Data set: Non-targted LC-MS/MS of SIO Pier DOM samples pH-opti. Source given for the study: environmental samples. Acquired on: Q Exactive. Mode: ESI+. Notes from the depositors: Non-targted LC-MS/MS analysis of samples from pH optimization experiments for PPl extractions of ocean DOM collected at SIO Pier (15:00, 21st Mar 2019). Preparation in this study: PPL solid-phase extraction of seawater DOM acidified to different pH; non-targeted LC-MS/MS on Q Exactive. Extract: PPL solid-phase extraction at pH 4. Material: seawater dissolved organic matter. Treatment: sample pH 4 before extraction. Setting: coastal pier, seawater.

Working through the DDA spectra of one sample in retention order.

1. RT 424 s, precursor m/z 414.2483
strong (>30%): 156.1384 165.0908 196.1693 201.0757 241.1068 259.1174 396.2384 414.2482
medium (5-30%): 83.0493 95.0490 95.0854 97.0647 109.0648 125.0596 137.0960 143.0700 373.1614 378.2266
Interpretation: Peaks explained: 396.2384 C21H34NO6+, 165.0908 C10H13O2+. The ion is C21H36NO7+.

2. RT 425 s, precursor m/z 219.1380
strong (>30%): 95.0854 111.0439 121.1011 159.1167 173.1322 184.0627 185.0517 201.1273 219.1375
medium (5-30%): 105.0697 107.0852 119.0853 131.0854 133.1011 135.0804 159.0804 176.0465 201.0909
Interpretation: Main product ions: 173.1322 C13H17+, 159.1167 C12H15+, 121.1011 C9H13+, 95.0854 C7H11+. The ion is C14H19O2+.

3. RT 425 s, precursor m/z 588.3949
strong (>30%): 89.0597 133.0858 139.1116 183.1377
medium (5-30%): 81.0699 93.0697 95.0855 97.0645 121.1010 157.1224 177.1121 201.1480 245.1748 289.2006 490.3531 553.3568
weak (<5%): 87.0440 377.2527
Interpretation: Fragments: 183.1377 C11H19O2+, 139.1116 C9H15O+, 89.0597 C4H9O2+. C27H58NO12+; most likely C27H54O12 as [M+NH4]+. No structure assigned.

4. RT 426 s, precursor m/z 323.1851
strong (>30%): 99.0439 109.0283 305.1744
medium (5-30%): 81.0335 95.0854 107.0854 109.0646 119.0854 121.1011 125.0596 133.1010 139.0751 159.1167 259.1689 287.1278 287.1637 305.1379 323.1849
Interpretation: Fragment formulas: 305.1744 C18H25O4+, 259.1689 C17H23O2+, 109.0283 C6H5O2+, 99.0439 C5H7O2+. The ion is C18H27O5+.

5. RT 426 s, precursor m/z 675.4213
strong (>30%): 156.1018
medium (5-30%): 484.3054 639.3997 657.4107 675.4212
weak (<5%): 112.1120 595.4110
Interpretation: Fragments: 657.4107 C37H57N2O8+, 639.3997 C37H55N2O7+, 595.4110 C36H55N2O5+, 484.3054 C29H42NO5+, 156.1018 C8H14NO2+, 112.1120 C7H14N+. Formula C37H58N2O9 ([M+H]+), rings plus double bonds: 10. No structure assigned.

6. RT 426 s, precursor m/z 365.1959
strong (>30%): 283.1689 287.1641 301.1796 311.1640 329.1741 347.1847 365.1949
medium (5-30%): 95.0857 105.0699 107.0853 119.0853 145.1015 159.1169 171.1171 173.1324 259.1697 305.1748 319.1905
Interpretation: Main product ions: 347.1847 C20H27O5+, 329.1741 C20H25O4+, 287.1641 C18H23O3+. C20H29O6+; most likely C20H28O6 as [M+H]+. No structure assigned.

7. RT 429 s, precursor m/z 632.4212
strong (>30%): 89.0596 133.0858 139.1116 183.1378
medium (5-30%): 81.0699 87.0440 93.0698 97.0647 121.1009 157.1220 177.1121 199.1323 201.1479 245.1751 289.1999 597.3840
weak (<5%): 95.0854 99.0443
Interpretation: Fragments: 183.1378 C11H19O2+, 89.0596 C4H9O2+. C29H62NO13+; most likely C29H58O13 as [M+NH4]+. No structure assigned.

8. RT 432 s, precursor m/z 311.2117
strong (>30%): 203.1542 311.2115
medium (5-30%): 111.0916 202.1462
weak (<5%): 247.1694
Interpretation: Peaks explained: 203.1542 C13H19N2+, 111.0916 C6H11N2+. The ion is C20H27N2O+.

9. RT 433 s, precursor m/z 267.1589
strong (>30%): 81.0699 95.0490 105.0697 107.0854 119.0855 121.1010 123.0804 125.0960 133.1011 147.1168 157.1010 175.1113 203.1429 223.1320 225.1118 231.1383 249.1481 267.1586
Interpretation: Peaks explained: 249.1481 C15H21O3+, 107.0854 C8H11+. The ion is C15H23O4+.
Ranked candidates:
  Dihydroartemisinin, CC1CCC2C(C)C(O)OC3OC4(C)CCC1C32OO4 as [M+H-H2O]+ 0.27
  CC1=COC2OC3(C)CCC4C(C)CCC1C24OO3 as [M+H]+ 0.08
  something else 0.65

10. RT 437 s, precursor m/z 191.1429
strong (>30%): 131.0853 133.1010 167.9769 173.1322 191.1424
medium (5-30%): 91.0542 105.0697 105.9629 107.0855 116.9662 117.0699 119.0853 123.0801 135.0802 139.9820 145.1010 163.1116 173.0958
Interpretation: Fragment formulas: 173.1322 C13H17+, 133.1010 C10H13+, 131.0853 C10H11+. The ion is C13H19O+.

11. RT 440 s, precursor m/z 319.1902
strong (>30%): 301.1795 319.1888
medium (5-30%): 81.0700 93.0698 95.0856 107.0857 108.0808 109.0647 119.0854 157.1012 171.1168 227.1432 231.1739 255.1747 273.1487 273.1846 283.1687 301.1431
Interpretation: Fragment formulas: 301.1795 C19H25O3+, 283.1687 C19H23O2+, 273.1846 C18H25O2+, 255.1747 C18H23O+, 231.1739 C16H23O+, 171.1168 C13H15+. The ion is C19H27O4+.

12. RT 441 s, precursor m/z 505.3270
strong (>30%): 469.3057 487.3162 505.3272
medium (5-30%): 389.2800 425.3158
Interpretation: Peaks explained: 487.3162 C28H43N2O5+, 469.3057 C28H41N2O4+. The ion is C28H45N2O6+.

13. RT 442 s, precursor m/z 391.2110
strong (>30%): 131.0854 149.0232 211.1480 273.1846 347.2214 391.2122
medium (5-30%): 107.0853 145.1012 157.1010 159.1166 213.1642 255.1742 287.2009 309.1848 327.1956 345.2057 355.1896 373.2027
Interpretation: Assigned ions: 347.2214 C21H31O4+, 273.1846 C18H25O2+, 211.1480 C16H19+, 149.0232 C8H5O3+. The ion is C22H31O6+.

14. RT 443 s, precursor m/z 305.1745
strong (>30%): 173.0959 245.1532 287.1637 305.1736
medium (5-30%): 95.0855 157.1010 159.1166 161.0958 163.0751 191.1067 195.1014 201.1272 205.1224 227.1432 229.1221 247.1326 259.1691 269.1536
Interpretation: Peaks explained: 287.1637 C18H23O3+, 245.1532 C16H21O2+, 173.0959 C12H13O+. The ion is C18H25O4+.

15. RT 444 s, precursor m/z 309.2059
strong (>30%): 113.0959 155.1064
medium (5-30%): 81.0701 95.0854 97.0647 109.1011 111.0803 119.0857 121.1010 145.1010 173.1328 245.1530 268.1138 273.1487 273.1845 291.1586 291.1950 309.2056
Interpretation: Assigned ions: 291.1950 C18H27O3+, 273.1845 C18H25O2+, 155.1064 C9H15O2+, 113.0959 C7H13O+, 97.0647 C6H9O+, 95.0854 C7H11+. The ion is C18H29O4+.

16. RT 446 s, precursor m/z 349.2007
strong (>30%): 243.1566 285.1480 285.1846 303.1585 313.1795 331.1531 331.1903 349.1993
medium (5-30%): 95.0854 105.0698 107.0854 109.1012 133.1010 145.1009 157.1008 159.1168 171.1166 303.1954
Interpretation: C20H29O5+; most likely C20H28O5 as [M+H]+. No structure assigned.

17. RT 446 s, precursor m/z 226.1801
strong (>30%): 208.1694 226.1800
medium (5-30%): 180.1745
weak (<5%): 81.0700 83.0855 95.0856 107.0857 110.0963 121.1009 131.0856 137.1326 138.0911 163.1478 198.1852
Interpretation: Fragments: 208.1694 C13H22NO+, 180.1745 C12H22N+, 138.0911 C8H12NO+. The ion is C13H24NO2+.

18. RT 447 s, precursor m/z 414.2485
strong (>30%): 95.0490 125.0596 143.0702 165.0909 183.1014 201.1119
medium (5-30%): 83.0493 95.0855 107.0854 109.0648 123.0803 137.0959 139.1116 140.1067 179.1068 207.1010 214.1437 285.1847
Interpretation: Fragments: 183.1014 C10H15O3+, 165.0909 C10H13O2+, 143.0702 C7H11O3+. The ion is C21H36NO7+.

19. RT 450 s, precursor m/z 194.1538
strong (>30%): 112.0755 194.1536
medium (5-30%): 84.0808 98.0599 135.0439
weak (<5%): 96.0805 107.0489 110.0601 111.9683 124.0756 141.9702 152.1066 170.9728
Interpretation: Assigned ions: 124.0756 C7H10NO+, 112.0755 C6H10NO+, 98.0599 C5H8NO+, 84.0808 C5H10N+. The ion is C12H20NO+.

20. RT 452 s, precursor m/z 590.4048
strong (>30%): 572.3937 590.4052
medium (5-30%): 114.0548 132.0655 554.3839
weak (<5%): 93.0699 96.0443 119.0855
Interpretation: Assigned ions: 572.3937 C34H54NO6+, 554.3839 C34H52NO5+, 132.0655 C5H10NO3+, 114.0548 C5H8NO2+, 96.0443 C5H6NO+, 93.0699 C7H9+. The ion is C34H56NO7+.

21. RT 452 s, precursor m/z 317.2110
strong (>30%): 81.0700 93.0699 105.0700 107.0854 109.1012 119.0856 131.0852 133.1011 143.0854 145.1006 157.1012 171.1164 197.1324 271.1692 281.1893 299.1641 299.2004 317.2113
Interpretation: Main product ions: 299.2004 C20H27O2+, 271.1692 C18H23O2+. The ion is C20H29O3+.

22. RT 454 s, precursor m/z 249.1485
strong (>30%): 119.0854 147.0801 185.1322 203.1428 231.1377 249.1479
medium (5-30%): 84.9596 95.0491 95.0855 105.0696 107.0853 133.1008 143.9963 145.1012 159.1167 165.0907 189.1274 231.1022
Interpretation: Fragments: 231.1377 C15H19O2+, 203.1428 C14H19O+, 185.1322 C14H17+, 165.0907 C10H13O2+, 147.0801 C10H11O+, 119.0854 C9H11+. C15H21O3+; most likely C15H20O3 as [M+H]+. No structure assigned.

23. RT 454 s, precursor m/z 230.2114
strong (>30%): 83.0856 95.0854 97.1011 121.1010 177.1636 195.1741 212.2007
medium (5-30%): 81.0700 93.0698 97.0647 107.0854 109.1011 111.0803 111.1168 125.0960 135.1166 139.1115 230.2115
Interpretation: Assigned ions: 195.1741 C13H23O+, 177.1636 C13H21+. The ion is C13H28NO2+. Likely class: Fatty Acyls.

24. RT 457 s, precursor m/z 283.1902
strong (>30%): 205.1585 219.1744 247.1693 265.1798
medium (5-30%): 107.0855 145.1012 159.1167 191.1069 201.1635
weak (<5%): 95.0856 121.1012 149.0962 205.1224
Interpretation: Fragment formulas: 265.1798 C16H25O3+, 247.1693 C16H23O2+, 219.1744 C15H23O+. C16H27O4+; most likely C16H26O4 as [M+H]+. No structure assigned.

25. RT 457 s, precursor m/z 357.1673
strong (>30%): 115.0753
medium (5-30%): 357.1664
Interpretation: The ion is C19H26NaO5+. This ion alone may not settle the call.

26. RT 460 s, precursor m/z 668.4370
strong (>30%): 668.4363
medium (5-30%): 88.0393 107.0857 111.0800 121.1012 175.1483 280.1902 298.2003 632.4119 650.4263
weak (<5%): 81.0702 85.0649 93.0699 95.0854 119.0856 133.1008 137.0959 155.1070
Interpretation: Main product ions: 650.4263 C36H60NO9+, 298.2003 C16H28NO4+, 121.1012 C9H13+, 88.0393 C3H6NO2+. The ion is C36H62NO10+.

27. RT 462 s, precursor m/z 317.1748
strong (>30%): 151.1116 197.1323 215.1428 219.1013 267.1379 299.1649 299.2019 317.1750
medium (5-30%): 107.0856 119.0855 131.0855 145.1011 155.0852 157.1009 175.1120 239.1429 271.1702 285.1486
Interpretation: Peaks explained: 219.1013 C13H15O3+, 151.1116 C10H15O+. The ion is C19H25O4+.

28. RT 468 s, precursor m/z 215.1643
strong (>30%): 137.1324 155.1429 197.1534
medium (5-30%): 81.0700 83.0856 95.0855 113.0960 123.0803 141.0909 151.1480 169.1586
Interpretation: Fragments: 197.1534 C12H21O2+, 169.1586 C11H21O+, 155.1429 C10H19O+, 141.0909 C8H13O2+, 137.1324 C10H17+, 95.0855 C7H11+. C12H23O3+; most likely C12H22O3 as [M+H]+. No structure assigned.

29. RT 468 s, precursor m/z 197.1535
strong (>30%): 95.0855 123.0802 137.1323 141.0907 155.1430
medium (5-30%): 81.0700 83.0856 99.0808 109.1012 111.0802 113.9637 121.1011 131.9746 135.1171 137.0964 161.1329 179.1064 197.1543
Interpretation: Fragments: 155.1430 C10H19O+, 137.1323 C10H17+, 95.0855 C7H11+. The ion is C12H21O2+.
